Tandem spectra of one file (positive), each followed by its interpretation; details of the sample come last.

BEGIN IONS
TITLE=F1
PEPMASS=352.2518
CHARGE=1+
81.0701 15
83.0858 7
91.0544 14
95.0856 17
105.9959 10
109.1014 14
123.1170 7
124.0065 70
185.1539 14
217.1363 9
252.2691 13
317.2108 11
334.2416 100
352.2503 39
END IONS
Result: Assigned ions: 334.2416 C17H36NO3S+, 124.0065 C2H6NO3S+. Ion C17H38NO4S+, likely [M+H]+ of C17H37NO4S; structure open. Likely class: Organic sulfonic acids and derivatives. Estimated probability 0.95. Retention 586 s.
Possible structures for C17H37NO4S [M+H]+ (probability): Capnine, CC(C)CCCCCCCCCCCC(O)C(N)CS(=O)(=O)O 0.30; CCCCCCCCCCCCCCC(O)C(N)CS(=O)(=O)O (in silico) 0.08; something else 0.62

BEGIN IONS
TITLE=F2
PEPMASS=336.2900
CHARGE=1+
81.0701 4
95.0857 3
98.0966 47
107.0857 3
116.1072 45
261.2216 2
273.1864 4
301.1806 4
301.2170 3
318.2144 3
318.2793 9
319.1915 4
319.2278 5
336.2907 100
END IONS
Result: Ion C21H38NO2+, likely [M+H]+ of C21H37NO2; structure open. Estimated probability 0.94. Retention 587 s.

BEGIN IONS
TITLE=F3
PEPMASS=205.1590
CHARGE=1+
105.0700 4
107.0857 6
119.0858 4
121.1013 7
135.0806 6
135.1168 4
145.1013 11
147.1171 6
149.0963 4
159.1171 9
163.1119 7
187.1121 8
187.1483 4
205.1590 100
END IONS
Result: Ion formula C14H21O+; adduct and structure open. Estimated probability 1.00. Retention 589 s.

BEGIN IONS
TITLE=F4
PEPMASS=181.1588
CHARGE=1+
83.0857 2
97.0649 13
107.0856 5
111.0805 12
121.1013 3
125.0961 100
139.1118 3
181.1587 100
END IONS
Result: Ion formula C12H21O+; adduct and structure open. Possibly formed in the source. Estimated probability 1.00. Retention 589 s.

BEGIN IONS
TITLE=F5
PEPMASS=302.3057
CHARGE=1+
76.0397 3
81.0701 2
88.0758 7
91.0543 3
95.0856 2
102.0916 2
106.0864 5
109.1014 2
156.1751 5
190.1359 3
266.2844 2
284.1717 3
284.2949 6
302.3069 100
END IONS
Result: Ion formula C18H40NO2+; adduct and structure open. Estimated probability 1.00. Retention 593 s.

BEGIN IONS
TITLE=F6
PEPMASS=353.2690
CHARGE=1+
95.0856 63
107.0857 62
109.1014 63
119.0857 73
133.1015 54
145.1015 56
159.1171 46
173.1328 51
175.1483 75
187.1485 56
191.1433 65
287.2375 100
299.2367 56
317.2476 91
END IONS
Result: Ion C21H37O4+, likely [M+H]+ of C21H36O4; structure open. Estimated probability 0.96. Retention 594 s.

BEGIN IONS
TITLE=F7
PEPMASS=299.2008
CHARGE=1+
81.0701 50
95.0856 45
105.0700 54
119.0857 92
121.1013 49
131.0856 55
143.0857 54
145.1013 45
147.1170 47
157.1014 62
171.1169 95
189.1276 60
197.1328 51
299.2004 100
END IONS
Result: Ion formula C20H27O2+; adduct and structure open. Estimated probability 1.00. Retention 594 s.

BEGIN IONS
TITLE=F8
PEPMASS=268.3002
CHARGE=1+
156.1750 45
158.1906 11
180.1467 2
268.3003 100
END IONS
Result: Ion formula C18H38N+; adduct and structure open. Estimated probability 1.00. Retention 597 s.

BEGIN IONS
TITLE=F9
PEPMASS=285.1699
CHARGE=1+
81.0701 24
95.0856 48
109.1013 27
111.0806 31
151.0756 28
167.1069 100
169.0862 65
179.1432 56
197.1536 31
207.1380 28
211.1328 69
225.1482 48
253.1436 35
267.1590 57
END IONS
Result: Ion formula C15H25O5+; adduct and structure open. Estimated probability 0.99. Retention 598 s.

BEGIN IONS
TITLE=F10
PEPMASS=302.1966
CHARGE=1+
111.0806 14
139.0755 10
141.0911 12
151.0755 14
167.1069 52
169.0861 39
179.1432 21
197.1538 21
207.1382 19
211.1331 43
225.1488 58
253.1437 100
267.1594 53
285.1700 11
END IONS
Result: Peaks explained: 267.1594 C15H23O4+, 253.1437 C14H21O4+, 225.1488 C13H21O3+. Ion formula C15H28NO5+; adduct and structure open. Estimated probability 1.00. Retention 599 s.

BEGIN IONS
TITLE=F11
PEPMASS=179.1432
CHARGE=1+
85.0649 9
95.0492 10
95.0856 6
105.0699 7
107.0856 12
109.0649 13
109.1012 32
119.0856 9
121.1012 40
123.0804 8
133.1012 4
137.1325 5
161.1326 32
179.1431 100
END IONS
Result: Ion formula C12H19O+; adduct and structure open. Estimated probability 1.00. Retention 599 s.

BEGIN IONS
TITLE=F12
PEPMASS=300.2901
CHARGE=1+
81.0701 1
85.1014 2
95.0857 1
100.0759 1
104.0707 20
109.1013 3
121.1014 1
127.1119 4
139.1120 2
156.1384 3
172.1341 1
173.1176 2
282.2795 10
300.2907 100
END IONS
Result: Ion C18H38NO2+, likely [M+H]+ of C18H37NO2; structure open. Estimated probability 0.77. Retention 601 s.

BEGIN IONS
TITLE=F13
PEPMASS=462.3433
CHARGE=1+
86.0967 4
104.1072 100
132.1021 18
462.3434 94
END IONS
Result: Fragment formulas: 132.1021 C6H14NO2+, 104.1072 C5H14NO+. Ion formula C24H48NO7+; adduct and structure open. Estimated probability 0.90. Retention 602 s.

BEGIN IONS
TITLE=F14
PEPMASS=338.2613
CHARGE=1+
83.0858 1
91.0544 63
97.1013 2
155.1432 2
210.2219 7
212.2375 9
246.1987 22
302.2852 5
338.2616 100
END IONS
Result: Ion formula C21H37ClN+; adduct and structure open. Likely class: Benzene and substituted derivatives. Estimated probability 1.00. Retention 613 s.

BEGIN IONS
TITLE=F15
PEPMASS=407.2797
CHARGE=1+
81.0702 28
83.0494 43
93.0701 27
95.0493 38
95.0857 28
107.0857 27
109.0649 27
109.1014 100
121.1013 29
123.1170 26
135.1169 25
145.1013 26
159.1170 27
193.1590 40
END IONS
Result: Ion formula C24H39O5+; adduct and structure open. Estimated probability 1.00. Retention 615 s.

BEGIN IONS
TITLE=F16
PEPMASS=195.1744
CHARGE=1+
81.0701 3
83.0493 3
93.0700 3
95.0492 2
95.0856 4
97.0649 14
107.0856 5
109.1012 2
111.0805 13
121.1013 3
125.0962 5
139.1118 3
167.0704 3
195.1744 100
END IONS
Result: Ion formula C13H23O+; adduct and structure open. Estimated probability 1.00. Retention 625 s.

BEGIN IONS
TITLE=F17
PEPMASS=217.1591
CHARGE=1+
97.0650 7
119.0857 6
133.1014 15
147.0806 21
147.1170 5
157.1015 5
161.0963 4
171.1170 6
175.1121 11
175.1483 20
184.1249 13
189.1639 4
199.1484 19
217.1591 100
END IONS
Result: Ion formula C15H21O+; adduct and structure open. Estimated probability 1.00. Retention 633 s.

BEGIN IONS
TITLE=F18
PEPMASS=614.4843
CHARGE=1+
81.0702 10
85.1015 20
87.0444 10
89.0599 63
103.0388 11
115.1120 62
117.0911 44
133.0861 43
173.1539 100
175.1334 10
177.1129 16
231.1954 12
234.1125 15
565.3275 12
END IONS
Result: Main product ions: 173.1539 C10H21O2+, 133.0861 C6H13O3+, 117.0911 C6H13O2+, 115.1120 C7H15O+, 89.0599 C4H9O2+, 85.1015 C6H13+. Ion C31H68NO10+, likely [M+NH4]+ of C31H64O10; structure open. Likely class: Organooxygen compounds. Estimated probability 0.93. Retention 646 s.
Possible structures for C31H64O10 [M+NH4]+ (probability): CCCCOCC(C)OCC(C)OCC(C)OCC(C)OCC(C)OCC(C)OCC(C)OCC(C)OCC(C)O 0.43; CCCCOC(C)COC(C)COC(C)COC(C)COC(C)COC(C)COC(C)COC(C)COC(C)CO 0.14; something else 0.43

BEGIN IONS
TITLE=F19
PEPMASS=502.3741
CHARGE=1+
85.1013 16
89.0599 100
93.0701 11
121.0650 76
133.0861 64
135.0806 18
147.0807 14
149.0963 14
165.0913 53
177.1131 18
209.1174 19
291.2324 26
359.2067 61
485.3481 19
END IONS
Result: Main product ions: 359.2067 C18H31O7+, 121.0650 C8H9O+. Ion formula C27H52NO7+; adduct and structure open. Likely class: Benzene and substituted derivatives. Estimated probability 1.00. Retention 646 s.

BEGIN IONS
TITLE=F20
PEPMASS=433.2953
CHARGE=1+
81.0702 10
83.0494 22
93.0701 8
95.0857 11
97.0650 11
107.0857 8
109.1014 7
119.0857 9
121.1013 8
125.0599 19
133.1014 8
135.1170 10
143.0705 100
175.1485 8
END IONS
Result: Ion formula C26H41O5+; adduct and structure open. Estimated probability 1.00. Retention 648 s.

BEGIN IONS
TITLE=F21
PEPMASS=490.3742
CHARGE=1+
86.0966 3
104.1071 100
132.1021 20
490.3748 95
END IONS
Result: Fragment formulas: 132.1021 C6H14NO2+, 104.1071 C5H14NO+. Ion formula C26H52NO7+; adduct and structure open. Estimated probability 0.99. Retention 649 s.

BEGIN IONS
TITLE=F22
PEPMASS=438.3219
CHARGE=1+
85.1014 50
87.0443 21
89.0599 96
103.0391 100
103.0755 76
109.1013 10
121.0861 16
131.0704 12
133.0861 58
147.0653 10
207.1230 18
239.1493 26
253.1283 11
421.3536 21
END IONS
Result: Main product ions: 103.0755 C5H11O2+, 103.0391 C4H7O3+, 87.0443 C4H7O2+, 85.1014 C6H13+. Ion formula C25H44NO5+; adduct and structure open. Estimated probability 0.93. Retention 649 s.

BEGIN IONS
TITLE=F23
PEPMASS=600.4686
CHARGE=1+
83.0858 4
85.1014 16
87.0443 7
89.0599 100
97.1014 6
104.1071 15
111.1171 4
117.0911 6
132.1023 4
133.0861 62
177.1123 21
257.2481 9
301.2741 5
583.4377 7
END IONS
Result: Fragment formulas: 257.2481 C16H33O2+, 177.1123 C8H17O4+, 133.0861 C6H13O3+, 89.0599 C4H9O2+, 87.0443 C4H7O2+, 85.1014 C6H13+. Ion formula C30H66NO10+; adduct and structure open. Likely class: Organooxygen compounds. Estimated probability 1.00. Retention 652 s.

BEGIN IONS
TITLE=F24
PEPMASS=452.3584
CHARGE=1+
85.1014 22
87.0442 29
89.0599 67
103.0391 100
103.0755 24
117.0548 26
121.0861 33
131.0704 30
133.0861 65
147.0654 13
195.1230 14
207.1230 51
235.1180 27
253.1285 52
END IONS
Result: Ion C23H50NO7+, likely [M+NH4]+ of C23H46O7; structure open. Likely class: Carboxylic acids and derivatives. Estimated probability 0.95. Retention 656 s.

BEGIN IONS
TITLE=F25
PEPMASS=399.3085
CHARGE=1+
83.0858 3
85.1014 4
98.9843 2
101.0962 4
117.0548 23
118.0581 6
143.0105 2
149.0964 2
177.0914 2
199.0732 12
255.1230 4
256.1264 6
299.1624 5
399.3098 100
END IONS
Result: Ion C21H44NaO5+, likely [M+Na]+ of C21H44O5; structure open. Likely class: Organooxygen compounds. Another ion of the same compound would help confirm this. Estimated probability 0.91. Retention 660 s.

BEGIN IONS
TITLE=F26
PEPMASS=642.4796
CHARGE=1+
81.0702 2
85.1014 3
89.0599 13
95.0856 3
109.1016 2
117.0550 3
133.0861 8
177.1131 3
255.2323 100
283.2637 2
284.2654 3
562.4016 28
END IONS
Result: Ion C32H68NO11+, likely [M+NH4]+ of C32H64O11; structure open. Estimated probability 0.98. Retention 662 s.
Possible structures for C32H64O11 [M+NH4]+ (probability): CCCCCCCCCCCCCC(=O)OCCOCCOCCOCCOCCOCCOCCOCCOCCO 0.43; something else 0.57

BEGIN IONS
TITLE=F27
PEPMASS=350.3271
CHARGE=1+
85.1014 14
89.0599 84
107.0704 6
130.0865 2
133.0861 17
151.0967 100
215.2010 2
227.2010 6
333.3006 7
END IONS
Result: Ion C19H44NO4+, likely [M+NH4]+ of C19H40O4; structure open. Likely class: Organooxygen compounds. Estimated probability 0.93. Retention 665 s.
Possible structures for C19H40O4 [M+NH4]+ (probability): 2-[2-(2-tridecoxyethoxy)ethoxy]ethanol, CCCCCCCCCCCCCOCCOCCOCCO 0.50; 2-[2-(2-tridecan-2-yloxyethoxy)ethoxy]ethanol, CCCCCCCCCCCC(C)OCCOCCOCCO 0.09; something else 0.41

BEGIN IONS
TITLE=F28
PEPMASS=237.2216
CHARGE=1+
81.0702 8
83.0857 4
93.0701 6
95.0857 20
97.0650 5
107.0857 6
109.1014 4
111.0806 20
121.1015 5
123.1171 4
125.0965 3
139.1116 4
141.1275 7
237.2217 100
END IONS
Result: Ion formula C16H29O+; adduct and structure open. Estimated probability 1.00. Retention 669 s.

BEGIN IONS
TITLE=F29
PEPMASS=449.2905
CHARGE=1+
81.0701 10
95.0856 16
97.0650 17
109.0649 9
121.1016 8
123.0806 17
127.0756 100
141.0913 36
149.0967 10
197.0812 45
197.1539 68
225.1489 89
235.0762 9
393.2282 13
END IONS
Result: Ion formula C26H41O6+; adduct and structure open. Estimated probability 0.91. Retention 675 s.

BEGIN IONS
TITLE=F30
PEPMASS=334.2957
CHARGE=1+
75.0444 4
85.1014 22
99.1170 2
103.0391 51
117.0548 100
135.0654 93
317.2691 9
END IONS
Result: Fragments: 135.0654 C5H11O4+, 117.0548 C5H9O3+, 103.0391 C4H7O3+. Ion C18H40NO4+, likely [M+NH4]+ of C18H36O4; structure open. Estimated probability 0.96. Retention 676 s.
Possible structures for C18H36O4 [M+NH4]+ (probability): methyl 2-(2-tridecoxyethoxy)acetate, CCCCCCCCCCCCCOCCOCC(=O)OC 0.42; something else 0.58

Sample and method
Source given for the study: environmental samples
Instrument: Q Exactive
Study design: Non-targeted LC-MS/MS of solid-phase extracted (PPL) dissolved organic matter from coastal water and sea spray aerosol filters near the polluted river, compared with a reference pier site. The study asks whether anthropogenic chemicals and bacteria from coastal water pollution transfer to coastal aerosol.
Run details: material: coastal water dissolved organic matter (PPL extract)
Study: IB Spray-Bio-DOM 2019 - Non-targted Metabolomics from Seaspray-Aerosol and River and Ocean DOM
